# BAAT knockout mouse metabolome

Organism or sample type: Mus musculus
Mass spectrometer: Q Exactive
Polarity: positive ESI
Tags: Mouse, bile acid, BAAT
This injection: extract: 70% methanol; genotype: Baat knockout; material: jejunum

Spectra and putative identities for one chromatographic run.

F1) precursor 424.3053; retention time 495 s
56.0497:8[C3H6N+] 67.0542:17[C5H7+] 81.0699:13[C6H9+] 84.0443:71[C4H6NO+] 89.0595:21 95.0851:8[C7H11+] 98.0598:18[C5H8NO+] 107.0858:5[C8H11+] 109.1017:7[C8H13+] 116.0705:70[C5H10NO2+] 121.0595:6 130.0498:65[C5H8NO3+] 133.0860:9 144.0654:12[C6H10NO3+] 145.0499:10[C6H9O4+] 160.8611:7 162.0761:100[C6H12NO4+] 239.1487:21 398.4347:6
-> Ion formula C24H42NO5+; adduct and structure open.

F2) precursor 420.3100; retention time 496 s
57.0702:6[C4H9+] 67.0543:9[C5H7+] 71.0854:6[C5H11+] 79.0541:5 81.0695:7[C6H9+] 85.1014:5[C6H13+] 91.0675:12 93.0700:6 95.0492:5[C6H7O+] 95.0852:5[C7H11+] 109.1013:4[C8H13+] 119.0490:21[C8H7O+] 119.0855:5[C9H11+] 123.0440:23[C7H7O2+] 133.1014:4 136.0757:100[C8H10NO+] 147.0438:11[C9H7O2+] 165.0547:39[C9H9O3+] 182.0810:68[C9H12NO3+] 328.1218:3
-> [M+H]+ of Tyr-C16:0 (C25H41NO4); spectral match. CCCCCCCCCCCCCCCC(=O)NC(Cc1ccc(O)cc1)C(=O)O Branching and double-bond position are not determined by this spectrum. Class: Carboxylic acids and derivatives.

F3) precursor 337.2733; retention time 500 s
55.0545:24[C4H7+] 57.0336:16[C3H5O+] 67.0542:47[C5H7+] 69.0699:29[C5H9+] 79.0541:13[C6H7+] 81.0698:45[C6H9+] 83.0854:19[C6H11+] 91.0542:10[C7H7+] 93.0698:14[C7H9+] 95.0854:41[C7H11+] 107.0854:10[C8H11+] 109.1011:12[C8H13+] 132.9953:8 142.9794:14 144.9956:10 156.9953:10 171.0112:9 176.9847:16 191.0012:23 227.0364:16 281.0855:14 337.2734:100[C21H37O3+ (precursor)]
-> Ion formula C21H37O3+; adduct and structure open. May be an in-source fragment.

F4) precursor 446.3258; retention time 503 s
55.0545:5[C4H7+] 69.0697:4 81.0696:4 91.0658:5 92.9724:3 95.0854:5[C7H11+] 119.0489:15[C8H7O+] 123.0439:17[C7H7O2+] 133.8278:4 136.0756:100[C8H10NO+] 144.0676:4 147.0435:10[C9H7O2+] 165.0546:48[C9H9O3+] 169.1574:4 182.0809:85[C9H12NO3+] 188.8964:3 388.7967:4
-> Ion formula C27H44NO4+; adduct and structure open. Class: Carboxylic acids and derivatives.

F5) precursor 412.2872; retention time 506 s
55.0545:3[C4H7+] 56.0497:45[C3H6N+] 61.0108:24[C2H5S+] 67.0543:10[C5H7+] 69.0699:7[C5H9+] 74.0601:4[C3H8NO+] 79.0539:4[C6H7+] 79.9510:3 81.0698:10[C6H9+] 93.0698:3[C7H9+] 95.0854:13[C7H11+] 102.0548:11[C4H8NO2+] 104.0528:79[C4H10NS+] 109.1012:6[C8H13+] 133.0317:39[C5H9O2S+] 150.0583:100[C5H12NO2S+] 167.9763:3 342.4139:3 364.2843:12[C22H38NO3+ loss of CH4S] 366.2834:3[C22H40NOS+ loss of CH2O2] 377.3688:3 412.2882:5[C23H42NO3S+ (precursor)]
-> C23H41NO3S, seen as [M+H]+: FA 18:2 amide of methionine. The chain is known only by its carbons and double bonds. Compound class: N-acyl amide.

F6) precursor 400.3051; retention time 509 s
55.0543:3 56.0498:15[C3H6N+] 57.0701:15[C4H9+] 65.9096:3 67.0543:4[C5H7+] 71.0855:9[C5H11+] 81.0697:3 83.9550:3 84.0443:100[C4H6NO+] 85.1009:6[C6H13+] 95.0852:5[C7H11+] 97.1009:3 98.0600:21[C5H8NO+] 116.0705:79[C5H10NO2+] 130.0499:63[C5H8NO3+] 135.9699:4 144.0655:18[C6H10NO3+] 145.0493:7[C6H9O4+] 162.0760:98[C6H12NO4+] 233.1647:3 354.3011:3 400.3063:4[C22H42NO5+ (precursor)]
-> Likely formula C22H41NO5 ([M+H]+, ion C22H42NO5+). Class: Carboxylic acids and derivatives.
Structure candidates for C22H41NO5 [M+H]+, most likely first: 2-(hexadecanoylamino)-5-methoxy-5-oxopentanoic acid, CCCCCCCCCCCCCCCC(=O)NC(CCC(=O)OC)C(=O)O, p=0.13 | aminoadipic acid-C16:0, CCCCCCCCCCCCCCCC(=O)NC(CCCC(=O)O)C(=O)O (in silico), p=0.03 | something else, p=0.84

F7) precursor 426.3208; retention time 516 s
55.0544:5[C4H7+] 56.0497:12[C3H6N+] 57.0701:4 67.0543:6[C5H7+] 69.0698:8[C5H9+] 79.0543:4[C6H7+] 81.0699:6[C6H9+] 83.0855:6[C6H11+] 84.0443:100[C4H6NO+] 95.0854:7[C7H11+] 98.0600:19[C5H8NO+] 107.0854:4 109.1008:4 112.9998:8 116.0706:74[C5H10NO2+] 121.1012:4[C9H13+] 130.0499:63[C5H8NO3+] 144.0656:16[C6H10NO3+] 145.0498:8[C6H9O4+] 162.0759:93[C6H12NO4+] 169.0260:5 426.3203:6[C24H44NO5+ (precursor)]
-> Ion formula C24H44NO5+; adduct and structure open.

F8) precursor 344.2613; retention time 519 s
55.0545:15[C4H7+] 57.0701:7[C4H9+] 58.9952:10[C2H3S+] 67.0543:10[C5H7+] 69.0699:15[C5H9+] 71.0855:4[C5H11+] 76.0214:9[C2H6NS+] 81.0699:15[C6H9+] 83.0855:14[C6H11+] 86.9897:6[C3H3OS+] 87.0263:15[C4H7S+] 88.0215:3[C3H6NS+] 95.0854:14[C7H11+] 97.1012:8[C7H13+] 101.0420:5[C5H9S+] 109.1013:8[C8H13+] 116.0528:6[C5H10NS+] 240.2683:20[C16H34N+] 297.8911:7 298.2555:9[C18H36NS+ loss of CH2O2] 327.2343:9[C19H35O2S+ loss of NH3] 344.2612:100[C19H38NO2S+ (precursor)]
-> Likely formula C19H37NO2S ([M+H]+, ion C19H38NO2S+). Class: Carboxylic acids and derivatives.
Structure candidates for C19H37NO2S [M+H]+, most likely first: CCCCCCCCCCCCCCCC1NC(C(=O)O)CS1 (in silico), p=0.21 | something else, p=0.79

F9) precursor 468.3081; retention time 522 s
55.0546:12[C4H7+] 57.0338:9[C3H5O+] 57.0701:11[C4H9+] 67.0545:7[C5H7+] 69.0700:9[C5H9+] 71.0856:4 81.0701:11[C6H9+] 83.0857:10[C6H11+] 93.0701:4[C7H9+] 95.0858:8[C7H11+] 97.1011:7[C7H13+] 98.9839:6[H4O4P+] 109.1013:6[C8H13+] 112.9998:61[CH6O4P+] 169.0259:100[C4H10O5P+] 313.2739:7[C19H37O3+] 339.2894:35[C21H39O3+] 402.4497:5 433.2714:6[C22H42O6P+ loss of H2O + NH3]
-> Likely formula C22H43O7P ([M+NH4]+, ion C22H47NO7P+). Class: Glycerophospholipids.
Structure candidates for C22H43O7P [M+NH4]+, most likely first: CCCCCCCCC=CCCCCCCCC(=O)OCC(O)COP(=O)(O)OC, p=0.46 | CCCCCCCCC=CCCCCCCCC(=O)OC(CO)COP(=O)(O)OC, p=0.10 | something else, p=0.44

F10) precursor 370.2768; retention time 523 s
55.0544:18[C4H7+] 56.0496:5[C3H6N+] 57.0702:5[C4H9+] 58.9951:12[C2H3S+] 67.0543:26[C5H7+] 69.0698:18[C5H9+] 71.0856:5[C5H11+] 76.0214:9[C2H6NS+] 79.0540:10[C6H7+] 80.0493:5[C5H6N+] 81.0699:24[C6H9+] 83.0853:12[C6H11+] 86.9898:6[C3H3OS+] 87.0262:10[C4H7S+] 88.0212:5[C3H6NS+] 93.0696:6[C7H9+] 95.0854:24[C7H11+] 97.1011:5[C7H13+] 109.1010:9[C8H13+] 266.2836:9[C18H36N+] 324.2699:6 370.2764:100[C21H40NO2S+ (precursor)]
-> Tentative composition C21H40NO2S+.
Structure candidates for C21H39NO2S [M+H]+, most likely first: CCCCCCCCC=CCCCCCCCC1NC(C(=O)O)CS1 (in silico), p=0.16 | something else, p=0.84

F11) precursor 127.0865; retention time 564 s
59.0606:10[C2H7N2+ loss of C4H4O] 81.0445:6[C4H5N2+ loss of C2H6O] 83.0604:32[C4H7N2+ loss of C2H4O] 84.0460:6 84.0805:7[C5H10N+ loss of HNCO] 103.8616:6 109.0763:14[C6H9N2+ loss of H2O] 110.0967:7 127.0865:100[C6H11N2O+ (precursor)]
-> Ion formula C6H11N2O+; adduct and structure open.
